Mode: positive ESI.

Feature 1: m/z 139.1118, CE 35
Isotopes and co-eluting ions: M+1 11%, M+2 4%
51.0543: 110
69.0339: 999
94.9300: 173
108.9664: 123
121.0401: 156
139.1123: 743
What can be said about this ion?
The ion is C9H15O+. Estimated probability 1.00. It comes off at 10.7 min.
Peak assignments: m/z 69.0339 C4H5O+ | m/z 139.1123 precursor
Ranked candidates for C9H14O [M+H]+: 0.37 Isophorone, CC1=CC(=O)CC(C)(C)C1 | 0.63 none of these

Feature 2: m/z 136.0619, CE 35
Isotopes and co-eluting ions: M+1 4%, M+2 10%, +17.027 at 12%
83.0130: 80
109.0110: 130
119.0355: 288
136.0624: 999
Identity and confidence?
The ion is C5H6N5+. Estimated probability 1.00. It comes off at 10.7 min.
Peak assignments: m/z 119.0355 C5H3N4+ | m/z 136.0624 precursor

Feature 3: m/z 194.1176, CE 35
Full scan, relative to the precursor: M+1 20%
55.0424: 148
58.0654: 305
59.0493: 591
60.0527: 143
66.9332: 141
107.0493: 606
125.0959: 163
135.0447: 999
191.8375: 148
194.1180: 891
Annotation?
The ion is C11H16NO2+. Estimated probability 1.00. It comes off at 10.7 min.
Peak assignments: m/z 58.0654 C3H8N+ | m/z 59.0493 C3H7O+ | m/z 107.0493 C7H7O+ | m/z 125.0959 C8H13O+ | m/z 135.0447 C8H7O2+ | m/z 194.1180 precursor
Ranked candidates for C11H16NO2 [M]+: 0.33 (4-carboxyphenyl)methyl-trimethylazanium, C[N+](C)(C)Cc1ccc(C(=O)O)cc1 | 0.67 none of these

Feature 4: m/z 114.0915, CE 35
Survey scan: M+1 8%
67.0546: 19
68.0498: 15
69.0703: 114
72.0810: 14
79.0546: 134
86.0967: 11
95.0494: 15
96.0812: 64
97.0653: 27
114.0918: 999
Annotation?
The ion is C6H12NO+. Estimated probability 1.00. It comes off at 10.7 min.
Peak assignments: m/z 67.0546 C5H7+ | m/z 68.0498 C4H6N+ | m/z 69.0703 C5H9+ | m/z 72.0810 C4H10N+ | m/z 79.0546 C6H7+ | m/z 86.0967 C5H12N+ | m/z 96.0812 C6H10N+ | m/z 97.0653 C6H9O+ | m/z 114.0918 precursor

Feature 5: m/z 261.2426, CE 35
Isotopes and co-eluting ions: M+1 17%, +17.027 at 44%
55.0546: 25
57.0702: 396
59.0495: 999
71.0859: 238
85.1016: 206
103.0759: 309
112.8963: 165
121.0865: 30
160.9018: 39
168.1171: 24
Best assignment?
C15H33O3+; most likely C15H32O3 as [M+H]+. No structure assigned. Class: Organooxygen compounds. Estimated probability 0.97. It comes off at 10.7 min.
Peak assignments: m/z 57.0702 C4H9+ | m/z 59.0495 C3H7O+ | m/z 71.0859 C5H11+ | m/z 85.1016 C6H13+ | m/z 103.0759 C5H11O2+
Ranked candidates for C15H32O3 [M+H]+: 0.45 1-[2-(2-methoxyethoxy)ethoxy]decane, CCCCCCCCCCOCCOCCOC | 0.55 none of these

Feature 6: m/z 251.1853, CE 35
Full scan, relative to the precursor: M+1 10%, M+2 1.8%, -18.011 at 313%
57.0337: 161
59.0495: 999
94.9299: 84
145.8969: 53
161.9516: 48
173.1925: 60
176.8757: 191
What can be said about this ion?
The ion is C12H27O5+. This ion alone may not settle the call. Estimated probability 0.94. It comes off at 10.7 min.
Peak assignments: m/z 57.0337 C3H5O+ | m/z 59.0495 C3H7O+

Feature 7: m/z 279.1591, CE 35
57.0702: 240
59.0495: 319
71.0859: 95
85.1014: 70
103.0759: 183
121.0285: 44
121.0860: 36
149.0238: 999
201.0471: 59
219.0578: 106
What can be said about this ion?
The ion is C16H23O4+. Class: Benzene and substituted derivatives. Estimated probability 1.00. It comes off at 10.7 min.
Peak assignments: m/z 57.0702 C4H9+ | m/z 59.0495 C3H7O+ | m/z 71.0859 C5H11+ | m/z 85.1014 C6H13+ | m/z 103.0759 C5H11O2+ | m/z 121.0285 C7H5O2+ | m/z 149.0238 C8H5O3+
Ranked candidates for C16H22O4 [M+H]+: 0.30 Dibutyl phthalate, CCCCOC(=O)c1ccccc1C(=O)OCCCC | 0.07 Octyl hydrogen phthalate, CCCCCCCCOC(=O)c1ccccc1C(=O)O | 0.05 Diisobutyl phthalate, CC(C)COC(=O)c1ccccc1C(=O)OCC(C)C | 0.58 none of these

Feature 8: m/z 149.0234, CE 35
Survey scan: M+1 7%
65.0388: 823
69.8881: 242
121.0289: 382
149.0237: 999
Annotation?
The ion is C8H5O3+. Estimated probability 1.00. It comes off at 10.7 min.
Peak assignments: m/z 65.0388 C5H5+ | m/z 121.0289 C7H5O2+ | m/z 149.0237 precursor

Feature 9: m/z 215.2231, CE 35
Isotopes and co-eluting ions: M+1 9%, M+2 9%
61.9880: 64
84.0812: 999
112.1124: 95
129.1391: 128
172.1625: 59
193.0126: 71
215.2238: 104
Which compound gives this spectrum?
C11H27N4+; most likely C11H26N4 as [M+H]+. No structure assigned. Class: Organonitrogen compounds. Estimated probability 0.94. It comes off at 10.7 min.
Peak assignments: m/z 84.0812 C5H10N+ | m/z 112.1124 C7H14N+ | m/z 129.1391 C7H17N2+ | m/z 215.2238 precursor
Ranked candidates for C11H26N4 [M+H]+: 0.23 C=NCCCNCCCCNCCCN | 0.06 1,4,8,12-tetrazacyclopentadecane, C1CNCCCNCCNCCCNC1 | 0.04 1,4,7,11-tetrazacyclopentadecane, C1CCNCCNCCNCCCNC1 | 0.67 none of these

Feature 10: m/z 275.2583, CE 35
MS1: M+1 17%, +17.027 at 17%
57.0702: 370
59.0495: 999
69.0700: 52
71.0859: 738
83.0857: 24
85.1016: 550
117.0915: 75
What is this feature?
C16H35O3+; most likely C16H34O3 as [M+H]+. No structure assigned. Estimated probability 0.99. It comes off at 10.7 min.
Peak assignments: m/z 57.0702 C4H9+ | m/z 59.0495 C3H7O+ | m/z 69.0700 C5H9+ | m/z 71.0859 C5H11+ | m/z 85.1016 C6H13+ | m/z 117.0915 C6H13O2+
Ranked candidates for C16H34O3 [M+H]+: 0.11 1-(1-decoxypropan-2-yloxy)propan-2-ol, CCCCCCCCCCOCC(C)OCC(C)O | 0.08 CC(C)CCCC(C)CCOCC(C)OCC(C)O (in silico) | 0.81 none of these

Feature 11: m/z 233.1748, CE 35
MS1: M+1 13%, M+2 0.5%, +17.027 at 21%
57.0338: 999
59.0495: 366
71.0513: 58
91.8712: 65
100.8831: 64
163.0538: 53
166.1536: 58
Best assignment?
The ion is C12H25O4+. Estimated probability 0.96. It comes off at 10.7 min.
Peak assignments: m/z 57.0338 C3H5O+ | m/z 59.0495 C3H7O+
Ranked candidates for C12H24O4 [M+H]+: 0.11 2-[2-(1-pentoxyethoxy)ethoxymethyl]oxirane, CCCCCOC(C)OCCOCC1CO1 | 0.05 2-[3-(2-butoxyethoxy)propoxymethyl]oxirane, CCCCOCCOCCCOCC1CO1 | 0.84 none of these

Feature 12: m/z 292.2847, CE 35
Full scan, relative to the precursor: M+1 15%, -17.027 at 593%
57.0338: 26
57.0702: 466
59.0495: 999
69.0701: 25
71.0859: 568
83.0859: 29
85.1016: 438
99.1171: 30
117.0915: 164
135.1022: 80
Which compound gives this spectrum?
C16H38NO3+; most likely C16H34O3 as [M+NH4]+. No structure assigned. Estimated probability 0.95. It comes off at 10.7 min.
Peak assignments: m/z 57.0702 C4H9+ | m/z 59.0495 C3H7O+ | m/z 71.0859 C5H11+ | m/z 85.1016 C6H13+ | m/z 117.0915 C6H13O2+ | m/z 135.1022 C6H15O3+

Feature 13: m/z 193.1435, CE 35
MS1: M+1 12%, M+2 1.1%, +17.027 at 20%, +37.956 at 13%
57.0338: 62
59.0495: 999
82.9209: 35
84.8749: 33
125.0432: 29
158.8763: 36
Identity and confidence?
The ion is C9H21O4+. Estimated probability 0.95. It comes off at 10.7 min.
Peak assignments: m/z 57.0338 C3H5O+ | m/z 59.0495 C3H7O+
Ranked candidates for C9H20O4 [M+H]+: 0.26 2-[2-(2-hydroxypropoxy)propoxy]propan-1-ol, CC(O)COC(C)COC(C)CO | 0.04 CC(CO)OCCCOCCCO (in silico) | 0.70 none of these

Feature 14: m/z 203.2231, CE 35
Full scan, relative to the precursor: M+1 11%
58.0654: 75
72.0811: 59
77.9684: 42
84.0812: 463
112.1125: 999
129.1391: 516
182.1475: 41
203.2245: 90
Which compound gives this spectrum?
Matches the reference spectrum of Spermine. Formula C10H26N4, ion [M+H]+, structure NCCCNCCCCNCCCN. Class: Organonitrogen compounds. It comes off at 10.7 min.
Peak assignments: m/z 58.0654 C3H8N+ | m/z 72.0811 C4H10N+ | m/z 84.0812 C5H10N+ | m/z 129.1391 C7H17N2+ from *CCCCNCCCN | m/z 203.2245 precursor

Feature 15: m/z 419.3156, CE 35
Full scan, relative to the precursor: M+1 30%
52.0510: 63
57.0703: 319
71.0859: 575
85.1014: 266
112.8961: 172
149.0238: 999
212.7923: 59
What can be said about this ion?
The ion is best explained as C26H43O4+. It comes off at 10.7 min.
Peak assignments: m/z 57.0703 C4H9+ | m/z 71.0859 C5H11+ | m/z 85.1014 C6H13+ | m/z 149.0238 C8H5O3+

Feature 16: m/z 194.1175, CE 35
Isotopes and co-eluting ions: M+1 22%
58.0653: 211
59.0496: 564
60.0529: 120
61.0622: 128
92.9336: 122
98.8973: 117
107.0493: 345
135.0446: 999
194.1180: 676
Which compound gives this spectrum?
The ion is C11H16NO2+. Estimated probability 1.00. It comes off at 10.8 min.
Peak assignments: m/z 58.0653 C3H8N+ | m/z 59.0496 C3H7O+ | m/z 107.0493 C7H7O+ | m/z 135.0446 C8H7O2+ | m/z 194.1180 precursor
Ranked candidates for C11H16NO2 [M]+: 0.33 (4-carboxyphenyl)methyl-trimethylazanium, C[N+](C)(C)Cc1ccc(C(=O)O)cc1 | 0.67 none of these

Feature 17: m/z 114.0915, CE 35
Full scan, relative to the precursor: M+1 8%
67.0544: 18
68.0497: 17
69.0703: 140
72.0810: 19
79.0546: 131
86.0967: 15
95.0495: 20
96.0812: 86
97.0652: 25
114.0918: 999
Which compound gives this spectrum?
The ion is C6H12NO+. Estimated probability 1.00. It comes off at 10.8 min.
Peak assignments: m/z 67.0544 C5H7+ | m/z 68.0497 C4H6N+ | m/z 69.0703 C5H9+ | m/z 72.0810 C4H10N+ | m/z 79.0546 C6H7+ | m/z 86.0967 C5H12N+ | m/z 96.0812 C6H10N+ | m/z 97.0652 C6H9O+ | m/z 114.0918 precursor

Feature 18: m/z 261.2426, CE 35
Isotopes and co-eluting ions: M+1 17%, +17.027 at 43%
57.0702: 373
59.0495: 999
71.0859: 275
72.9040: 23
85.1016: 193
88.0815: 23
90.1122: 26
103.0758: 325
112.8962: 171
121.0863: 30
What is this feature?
C15H33O3+; most likely C15H32O3 as [M+H]+. No structure assigned. Class: Organooxygen compounds. Estimated probability 0.97. It comes off at 10.8 min.
Peak assignments: m/z 57.0702 C4H9+ | m/z 59.0495 C3H7O+ | m/z 71.0859 C5H11+ | m/z 85.1016 C6H13+ | m/z 103.0758 C5H11O2+
Ranked candidates for C15H32O3 [M+H]+: 0.45 1-[2-(2-methoxyethoxy)ethoxy]decane, CCCCCCCCCCOCCOCCOC | 0.55 none of these

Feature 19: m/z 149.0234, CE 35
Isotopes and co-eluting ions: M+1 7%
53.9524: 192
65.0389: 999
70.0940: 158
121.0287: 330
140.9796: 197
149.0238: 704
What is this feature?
The ion is C8H5O3+. Estimated probability 1.00. It comes off at 10.8 min.
Peak assignments: m/z 65.0389 C5H5+ | m/z 121.0287 C7H5O2+ | m/z 149.0238 precursor

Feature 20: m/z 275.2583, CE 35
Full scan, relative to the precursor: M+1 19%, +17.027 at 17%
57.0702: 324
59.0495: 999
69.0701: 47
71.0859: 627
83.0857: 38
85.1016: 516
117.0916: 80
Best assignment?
C16H35O3+; most likely C16H34O3 as [M+H]+. No structure assigned. Estimated probability 0.99. It comes off at 10.8 min.
Peak assignments: m/z 57.0702 C4H9+ | m/z 59.0495 C3H7O+ | m/z 69.0701 C5H9+ | m/z 71.0859 C5H11+ | m/z 85.1016 C6H13+ | m/z 117.0916 C6H13O2+
Ranked candidates for C16H34O3 [M+H]+: 0.11 1-(1-decoxypropan-2-yloxy)propan-2-ol, CCCCCCCCCCOCC(C)OCC(C)O | 0.08 CC(C)CCCC(C)CCOCC(C)OCC(C)O (in silico) | 0.81 none of these

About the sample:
Source: Vibrio cholerae
MS platform: Thermo Fusion Orbitrap
This injection: genotype: wild type; method: hilic pos; material: bacterial cells; strain: N16961 background; sample source: Bacterial origin
Project: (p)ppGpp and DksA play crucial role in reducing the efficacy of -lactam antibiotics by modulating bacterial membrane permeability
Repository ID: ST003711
